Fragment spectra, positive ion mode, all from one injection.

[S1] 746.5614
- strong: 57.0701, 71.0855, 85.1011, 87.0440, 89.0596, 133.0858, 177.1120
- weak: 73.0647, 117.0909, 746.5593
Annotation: Ion C37H80NO13+, likely [M+NH4]+ of C37H76O13; structure open. Likely class: Organooxygen compounds. Estimated probability 0.96. Eluted at 7.4 min.
Chance of each structure for C37H76O13 [M+NH4]+: CCCCCCCCCCCCCOCCOCCOCCOCCOCCOCCOCCOCCOCCOCCOCCOCCO 30%; CC(C)CCCCCCCCCCOCCOCCOCCOCCOCCOCCOCCOCCOCCOCCOCCOCCO 6%; other 64%

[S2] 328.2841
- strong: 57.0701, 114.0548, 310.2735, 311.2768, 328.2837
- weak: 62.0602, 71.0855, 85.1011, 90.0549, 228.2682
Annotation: Ion C19H38NO3+, likely [M+H]+ of C19H37NO3; structure open. Estimated probability 0.97. Eluted at 7.6 min.
Chance of each structure for C19H37NO3 [M+H]+: 4-oxo-4-(pentadecylamino)butanoic acid, CCCCCCCCCCCCCCCNC(=O)CCC(=O)O 25%; CCCCCCCCCCCCCCN(C)C(=O)CCC(=O)O (in silico) 3%; other 72%

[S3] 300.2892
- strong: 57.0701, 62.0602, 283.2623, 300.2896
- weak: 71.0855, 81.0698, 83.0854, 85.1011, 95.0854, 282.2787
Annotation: Main product ions: 283.2623 C18H35O2+, 71.0855 C5H11+, 62.0602 C2H8NO+, 57.0701 C4H9+. [M+H]+ of Palmitoylethanolamide (C18H37NO2); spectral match. CCCCCCCCCCCCCCCC(=O)NCCO Shorthand NAE 16:0. Branching and double-bond position are not determined by this spectrum. (Organic acids and derivatives > Carboximidic acids and derivatives). Eluted at 7.4 min.

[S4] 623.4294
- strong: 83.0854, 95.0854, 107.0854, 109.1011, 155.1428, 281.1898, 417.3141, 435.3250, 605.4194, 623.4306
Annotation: Composition C39H59O6+; not identified further. Estimated probability 0.96. Eluted at 7.4 min.

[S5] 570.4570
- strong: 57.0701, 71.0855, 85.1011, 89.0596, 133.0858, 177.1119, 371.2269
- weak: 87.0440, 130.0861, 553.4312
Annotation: Composition C29H64NO9+; not identified further. Likely class: Organooxygen compounds. Estimated probability 1.00. Eluted at 7.6 min.

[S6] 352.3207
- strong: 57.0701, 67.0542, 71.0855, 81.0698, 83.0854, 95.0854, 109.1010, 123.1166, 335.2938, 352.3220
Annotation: Composition C22H42NO2+; not identified further. Likely class: Fatty Acyls. Estimated probability 1.00. Eluted at 7.7 min.

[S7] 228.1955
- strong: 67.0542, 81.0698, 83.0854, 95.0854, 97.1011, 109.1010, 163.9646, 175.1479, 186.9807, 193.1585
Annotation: Composition C13H26NO2+; not identified further. Estimated probability 0.99. Eluted at 7.4 min.

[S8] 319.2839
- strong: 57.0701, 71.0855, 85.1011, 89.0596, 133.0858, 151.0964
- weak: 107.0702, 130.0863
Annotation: Level 2: Triethylene Glycol Monododecyl Ether | C18H38O4 | [M+H]+ | CCCCCCCCCCCCOCCOCCOCCO Branching and double-bond position are not determined by this spectrum. Eluted at 7.3 min.

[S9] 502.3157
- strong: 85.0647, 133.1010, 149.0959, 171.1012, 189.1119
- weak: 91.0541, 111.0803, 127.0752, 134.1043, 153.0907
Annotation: Main product ions: 189.1119 C9H17O4+, 171.1012 C9H15O3+, 149.0959 C10H13O+, 133.1010 C10H13+. C29H40O6, [M+NH4]+: CCCc1ccc(C2OC(C(O)CO)C3OC(c4ccc(CCC)cc4)OC(CCC)C3O2)cc1 or an isomer (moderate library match). Eluted at 7.6 min.

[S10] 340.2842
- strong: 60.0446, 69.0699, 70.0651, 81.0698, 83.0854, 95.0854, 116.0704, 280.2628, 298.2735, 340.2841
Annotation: Composition C20H38NO3+; not identified further. Estimated probability 1.00. Eluted at 7.6 min.

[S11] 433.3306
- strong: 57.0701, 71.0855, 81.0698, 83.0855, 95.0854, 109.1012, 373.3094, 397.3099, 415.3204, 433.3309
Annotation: Fragments: 415.3204 C27H43O3+, 397.3099 C27H41O2+, 95.0854 C7H11+, 81.0698 C6H9+. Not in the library, but it fragments like cholestan-6-oxo-3,5-diol (LMST01010126) (CC(C)CCCC(C)C1CCC2C3CC(=O)C4(O)CC(O)CCC4(C)C3CCC12C) offset by +13.9793 = +O -H2. So [M+H]+ of C27H44O4. Suggests CH2 oxidized to a carbonyl. The link is tentative. Eluted at 7.8 min.

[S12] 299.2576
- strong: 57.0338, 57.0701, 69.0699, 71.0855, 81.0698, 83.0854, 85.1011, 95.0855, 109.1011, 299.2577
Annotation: Composition C18H35O3+; not identified further. Estimated probability 1.00. Eluted at 7.7 min.

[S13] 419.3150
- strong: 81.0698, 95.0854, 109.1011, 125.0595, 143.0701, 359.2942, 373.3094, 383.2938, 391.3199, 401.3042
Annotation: Composition C26H43O4+; not identified further. Possibly formed in the source. Estimated probability 0.93. Eluted at 7.6 min.

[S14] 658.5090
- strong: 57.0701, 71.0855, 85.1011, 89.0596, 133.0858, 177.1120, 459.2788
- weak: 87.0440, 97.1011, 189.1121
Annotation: Composition C33H72NO11+; not identified further. Likely class: Organooxygen compounds. Estimated probability 1.00. Eluted at 7.5 min.

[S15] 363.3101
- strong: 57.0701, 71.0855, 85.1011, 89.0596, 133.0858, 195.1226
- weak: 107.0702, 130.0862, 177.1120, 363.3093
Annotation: Neutral formula C20H42O5 ([M+H]+); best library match 3,6,9,12-Tetraoxatetracosan-1-ol, SMILES CCCCCCCCCCCCOCCOCCOCCOCCO. The spectrum does not place double bonds or branches. Eluted at 7.3 min.

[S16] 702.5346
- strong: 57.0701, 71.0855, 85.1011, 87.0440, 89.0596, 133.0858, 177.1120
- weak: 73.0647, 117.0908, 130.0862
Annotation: Ion C35H76NO12+, likely [M+NH4]+ of C35H72O12; structure open. Likely class: Organooxygen compounds. Estimated probability 0.94. Eluted at 7.6 min.
Chance of each structure for C35H72O12 [M+NH4]+: CCCCCCCCCCCCCOCCOCCOCCOCCOCCOCCOCCOCCOCCOCCOCCO 30%; CC(C)CCCCCCCCCCOCCOCCOCCOCCOCCOCCOCCOCCOCCOCCOCCO 8%; other 62%

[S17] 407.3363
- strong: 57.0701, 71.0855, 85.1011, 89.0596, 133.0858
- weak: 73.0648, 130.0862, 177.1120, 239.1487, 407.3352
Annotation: Peaks explained: 239.1487 C10H23O6+, 85.1011 C6H13+, 73.0648 C4H9O+, 71.0855 C5H11+, 57.0701 C4H9+. [M+H]+ of Laureth-5 (C22H46O6); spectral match. CCCCCCCCCCCCOCCOCCOCCOCCOCCO The spectrum does not place double bonds or branches. Compound class: Organic oxygen compounds > Organooxygen compounds. Eluted at 7.3 min.

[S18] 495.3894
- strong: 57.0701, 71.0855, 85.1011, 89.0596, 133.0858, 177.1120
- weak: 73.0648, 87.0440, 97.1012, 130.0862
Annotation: Level 3: related to the [M+H]+ ion of Laureth-5, CCCCCCCCCCCCOCCOCCOCCOCCOCCO, with +C4H8O2 (+88.0524 Da). Ion C26H55O8+, neutral C26H54O8. The scaffold is a hypothesis. Eluted at 7.3 min.

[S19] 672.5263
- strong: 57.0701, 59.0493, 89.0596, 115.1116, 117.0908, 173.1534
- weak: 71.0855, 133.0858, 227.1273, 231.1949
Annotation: Ion C34H74NO11+, likely [M+NH4]+ of C34H70O11; structure open. Likely class: Organooxygen compounds. Estimated probability 0.97. Eluted at 7.5 min.
Chance of each structure for C34H70O11 [M+NH4]+: CCCCOC(C)COC(C)COC(C)COC(C)COC(C)COC(C)COC(C)COC(C)COC(C)COC(C)CO 20%; CCCCOCC(C)OCC(C)OCC(C)OCC(C)OCC(C)OCC(C)OCC(C)OCC(C)OCC(C)OCC(C)O (in silico) 18%; other 62%

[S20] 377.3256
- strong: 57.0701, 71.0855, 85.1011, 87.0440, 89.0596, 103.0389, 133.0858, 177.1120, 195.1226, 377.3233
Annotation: Main product ions: 195.1226 C8H19O5+, 71.0855 C5H11+, 57.0701 C4H9+. Composition C21H45O5+; not identified further. Likely class: Organooxygen compounds. Estimated probability 1.00. Eluted at 7.3 min.

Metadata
Source given for the study: built environment
Acquired on: Q Exactive
Study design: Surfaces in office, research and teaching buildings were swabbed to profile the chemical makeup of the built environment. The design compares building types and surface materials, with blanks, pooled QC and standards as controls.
This injection: method: C18 positive ESI Q Exactive Plus; setting: research building; extract: 50% ethanol; material: metal surface swab; surface location: door_handle_lab
Project: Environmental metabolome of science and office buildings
